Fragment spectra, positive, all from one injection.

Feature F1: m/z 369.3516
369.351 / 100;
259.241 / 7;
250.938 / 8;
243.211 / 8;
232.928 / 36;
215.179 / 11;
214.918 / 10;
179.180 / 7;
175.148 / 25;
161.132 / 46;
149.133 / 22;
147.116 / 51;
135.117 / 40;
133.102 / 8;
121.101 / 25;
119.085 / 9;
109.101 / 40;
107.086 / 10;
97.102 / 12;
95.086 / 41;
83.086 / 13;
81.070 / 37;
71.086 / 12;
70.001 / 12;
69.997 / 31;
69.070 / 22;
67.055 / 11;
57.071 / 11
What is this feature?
The ion is C27H45+. Class: Steroids and steroid derivatives. Estimated probability 1.00. Retention time: 1.9 min.
Ranked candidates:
- 18% Cholestan-3-One, CC(C)CCCC(C)C1CCC2C3CCC4CC(=O)CCC4(C)C3CCC12C as [M+H-H2O]+
- 7% 5-beta-cholestan-3-beta,6-beta-diol, CC(C)CCCC(C)C1CCC2C3CC(O)C4CC(O)CCC4(C)C3CCC12C as [M+H-2H2O]+
- 6% 5beta-cholestane-3alpha,7alpha-diol, CC(C)CCCC(C)C1CCC2C3C(O)CC4CC(O)CCC4(C)C3CCC12C as [M+H-2H2O]+
- 6% 5alpha-Hydroxycholesterol, CC(C)CCCC(C)C1CCC2C3CCC4(O)CC(O)CCC4(C)C3CCC12C as [M+H-2H2O]+
- 5% CC(C)CCCC(C)C1CCC2C3CCC4CC(O)CC(O)C4(C)C3CCC12C as [M+H-2H2O]+
- 58% other
Peak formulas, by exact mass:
- m/z 57.071 C4H9+
- m/z 67.055 C5H7+
- m/z 69.070 C5H9+
- m/z 71.086 C5H11+
- m/z 81.070 C6H9+
- m/z 83.086 C6H11+
- m/z 95.086 C7H11+
- m/z 97.102 C7H13+
- m/z 107.086 C8H11+
- m/z 109.101 C8H13+
- m/z 119.085 C9H11+
- m/z 121.101 C9H13+
- m/z 133.102 C10H13+
- m/z 135.117 C10H15+
- m/z 147.116 C11H15+
- m/z 149.133 C11H17+
- m/z 161.132 C12H17+
- m/z 175.148 C13H19+
- m/z 179.180 C13H23+
- m/z 243.211 C18H27+
- m/z 369.351 precursor

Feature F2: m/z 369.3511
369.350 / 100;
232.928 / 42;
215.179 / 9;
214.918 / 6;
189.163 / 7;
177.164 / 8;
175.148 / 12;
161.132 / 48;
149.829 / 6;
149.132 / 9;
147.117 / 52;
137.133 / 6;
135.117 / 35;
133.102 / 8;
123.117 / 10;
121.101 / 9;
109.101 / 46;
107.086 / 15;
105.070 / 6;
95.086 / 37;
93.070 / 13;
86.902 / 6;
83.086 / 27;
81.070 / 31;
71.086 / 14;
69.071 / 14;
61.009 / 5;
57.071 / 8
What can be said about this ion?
The ion is C27H45+. Estimated probability 1.00. Retention time: 2.1 min.
Peak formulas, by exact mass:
- m/z 57.071 C4H9+
- m/z 69.071 C5H9+
- m/z 71.086 C5H11+
- m/z 81.070 C6H9+
- m/z 83.086 C6H11+
- m/z 93.070 C7H9+
- m/z 95.086 C7H11+
- m/z 105.070 C8H9+
- m/z 107.086 C8H11+
- m/z 109.101 C8H13+
- m/z 121.101 C9H13+
- m/z 123.117 C9H15+
- m/z 133.102 C10H13+
- m/z 135.117 C10H15+
- m/z 137.133 C10H17+
- m/z 147.117 C11H15+
- m/z 161.132 C12H17+
- m/z 175.148 C13H19+
- m/z 177.164 C13H21+
- m/z 215.179 C16H23+
- m/z 369.350 precursor

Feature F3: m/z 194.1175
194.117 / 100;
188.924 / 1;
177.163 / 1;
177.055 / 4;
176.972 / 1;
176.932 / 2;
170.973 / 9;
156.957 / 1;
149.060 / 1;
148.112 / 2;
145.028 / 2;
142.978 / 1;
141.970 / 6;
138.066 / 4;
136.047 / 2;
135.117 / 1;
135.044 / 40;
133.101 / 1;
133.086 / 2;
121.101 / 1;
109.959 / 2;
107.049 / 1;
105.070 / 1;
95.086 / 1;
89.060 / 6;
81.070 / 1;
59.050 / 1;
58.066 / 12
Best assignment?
The ion is C11H16NO2+. Estimated probability 0.99. Retention time: 1.9 min.
Ranked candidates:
- 6% 4-[2-(methylamino)propyl]benzoic acid, CNC(C)Cc1ccc(C(=O)O)cc1 as [M+H]+
- 6% 3,4-Methylenedioxy-N-methylamphetamine (MDMA), CNC(C)Cc1ccc2c(c1)OCO2 as [M+H]+
- 5% (4-carboxyphenyl)methyl-trimethylazanium, C[N+](C)(C)Cc1ccc(C(=O)O)cc1 as [M]+
- 83% other
Peak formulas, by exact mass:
- m/z 58.066 C3H8N+
- m/z 135.044 C8H7O2+ loss of C3H9N
- m/z 148.112 C10H14N+ loss of CH2O2
- m/z 194.117 precursor

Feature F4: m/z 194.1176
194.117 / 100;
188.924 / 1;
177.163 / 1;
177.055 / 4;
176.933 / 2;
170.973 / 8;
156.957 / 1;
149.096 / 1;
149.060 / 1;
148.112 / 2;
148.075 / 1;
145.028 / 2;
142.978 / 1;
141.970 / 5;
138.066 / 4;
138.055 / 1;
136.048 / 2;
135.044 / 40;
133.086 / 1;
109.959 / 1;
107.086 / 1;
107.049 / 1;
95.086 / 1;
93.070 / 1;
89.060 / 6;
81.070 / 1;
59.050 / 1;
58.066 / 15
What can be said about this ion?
The ion is C11H16NO2+. Estimated probability 1.00. Retention time: 2.0 min.
Ranked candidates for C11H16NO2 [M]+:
- 15% (4-carboxyphenyl)methyl-trimethylazanium, C[N+](C)(C)Cc1ccc(C(=O)O)cc1
- 85% other
Peak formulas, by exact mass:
- m/z 58.066 C3H8N+
- m/z 135.044 C8H7O2+ loss of C3H9N
- m/z 148.112 C10H14N+ loss of CH2O2
- m/z 194.117 precursor

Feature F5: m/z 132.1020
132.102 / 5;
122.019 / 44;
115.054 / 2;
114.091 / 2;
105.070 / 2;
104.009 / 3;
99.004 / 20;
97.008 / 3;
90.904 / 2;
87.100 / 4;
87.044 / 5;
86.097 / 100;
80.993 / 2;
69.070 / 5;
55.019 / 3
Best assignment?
Likely formula C6H13NO2 ([M+H]+, ion C6H14NO2+). Class: Carboxylic acids and derivatives. Estimated probability 0.98. Retention time: 2.0 min.
Ranked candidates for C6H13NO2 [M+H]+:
- 30% Leucine, CC(C)CC(N)C(=O)O
- 13% Isoleucine, CCC(C)C(N)C(=O)O
- 3% Norleucine, CCCCC(N)C(=O)O
- 54% other
Peak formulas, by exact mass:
- m/z 69.070 C5H9+ loss of CH5NO2
- m/z 86.097 C5H12N+ loss of CH2O2
- m/z 87.044 C4H7O2+ loss of C2H7N
- m/z 132.102 precursor

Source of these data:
Instrument: Q Exactive
Method: C18 positive ESI Q Exactive Plus
Run type: standard
Project: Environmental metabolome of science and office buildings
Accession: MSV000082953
